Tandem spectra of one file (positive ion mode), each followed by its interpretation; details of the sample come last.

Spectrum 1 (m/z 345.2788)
149.0597 10
173.0960 52 C12H13O+
177.0909 13
201.1273 419 C14H17O+
219.1379 33 C14H19O2+
289.0988 48
345.2788 999 C23H37O2+ (precursor)
-> Composition C23H37O2+; not identified further. RT 29.6 min.

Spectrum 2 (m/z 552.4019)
95.0856 52 C7H11+
97.1013 15
104.1071 498 C5H14NO+
109.1012 44 C8H13+
123.1168 25
124.9998 13
184.0732 999 C5H15NO4P+
239.2369 32
258.1101 22
330.2790 52
369.3363 23
467.2974 11
481.3130 20
523.3586 16
534.3911 93 C28H57NO6P+ (H2O lost)
552.4017 220 C28H59NO7P+ (precursor)
-> Fragments are those of a lysophosphatidylcholine. Mass fits LPC 20:0, C28H58NO7P, as [M+H]+. Branching and the place of the chain on the backbone are not determined. RT 29.8 min.

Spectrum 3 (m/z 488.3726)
95.0854 37
97.0648 42 C6H9O+
107.0853 39
109.1012 35
111.1168 48 C8H15+
121.0647 36
121.1011 69 C9H13+
123.0805 65 C8H11O+
125.0957 39
135.0803 175 C9H11O+
135.1166 65 C10H15+
137.0958 67 C9H13O+
139.0751 54 C8H11O2+
139.1117 47 C9H15O+
149.0958 247 C10H13O+
149.1322 83 C11H17+
153.0906 56 C9H13O2+
153.1272 46 C10H17O+
163.0752 93 C10H11O2+
163.1113 59 C11H15O+
163.1478 99 C12H19+
167.0698 53 C9H11O3+
177.0907 113 C11H13O2+
177.1633 47 C13H21+
181.0858 96 C10H13O3+
187.1478 93 C14H19+
191.1427 158 C13H19O+
195.1010 87 C11H15O3+
205.1582 482 C14H21O+
209.1530 58 C13H21O2+
215.1425 108 C15H19O+
219.0647 40
233.1531 999 C15H21O2+
251.1638 908 C15H23O3+
453.3353 72 C30H45O3+ (H2O + NH3 lost)
488.3705 51 C30H50NO4+ (precursor)
-> Likely formula C30H46O4 ([M+NH4]+, ion C30H50NO4+). RT 29.9 min.

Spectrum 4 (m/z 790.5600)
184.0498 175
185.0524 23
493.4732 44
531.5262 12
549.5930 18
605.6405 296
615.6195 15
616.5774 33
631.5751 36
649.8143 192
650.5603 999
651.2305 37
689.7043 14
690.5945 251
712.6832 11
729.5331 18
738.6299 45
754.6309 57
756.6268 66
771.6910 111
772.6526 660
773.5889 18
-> No annotation. RT 30.7 min.

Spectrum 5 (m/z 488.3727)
95.0855 44 C7H11+
109.1012 61 C8H13+
121.0647 51 C8H9O+
121.1009 56 C9H13+
123.0804 75 C8H11O+
123.1166 65 C9H15+
135.0802 219 C9H11O+
135.1164 76 C10H15+
139.0753 53 C8H11O2+
149.0589 42 C9H9O2+
149.0957 75 C10H13O+
149.1320 85 C11H17+
151.1471 50 C11H19+
153.0905 63 C9H13O2+
153.1274 56 C10H17O+
163.0753 74 C10H11O2+
163.1106 41 C11H15O+
163.1478 143 C12H19+
165.0899 37
165.1634 88 C12H21+
167.0698 52 C9H11O3+
177.0905 73 C11H13O2+
181.0856 105 C10H13O3+
187.1478 108 C14H19+
191.1060 55 C12H15O2+
191.1428 187 C13H19O+
195.1374 187 C12H19O2+
205.1582 523 C14H21O+
209.1531 195 C13H21O2+
215.1427 131 C15H19O+
219.0656 51 C12H11O4+
223.1696 40 C14H23O2+
233.1531 951 C15H21O2+
251.1638 999 C15H23O3+
345.2056 161 C21H29O4+
453.3359 86 C30H45O3+ (H2O + NH3 lost)
-> Likely formula C30H46O4 ([M+NH4]+, ion C30H50NO4+). RT 30.9 min.

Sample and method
Source: Mus musculus; MERS coronavirus
MS platform: LTQ Orbitrap Velos
Preparation in this study: MPLEx chloroform/methanol extraction of lung homogenate; lipid (organic) phase analysed by LC-MS/MS on an LTQ Orbitrap Velos, positive mode, HSS T3 column.
Study design: Lipidomics of lungs from hDPP4 transgenic mice infected with mouse-adapted icMERS-CoV at two doses, compared with mock-infected controls, sampled on days 2, 4 and 7. The study is part of a multi-omics compendium of host responses to viral infection.
Strain: C57BL/6J-hDPP4
Material: lung
Method: lipidomics LC-MS/MS positive mode, LTQ Orbitrap Velos, HSS T3
Treatment: icMERS-CoV MA1 infection, 5x10^6 pfu
Dose: 5x10^6 pfu
Time: day 4
Project: Mouse lung lipidome response to an icMERS coronavirus MM001
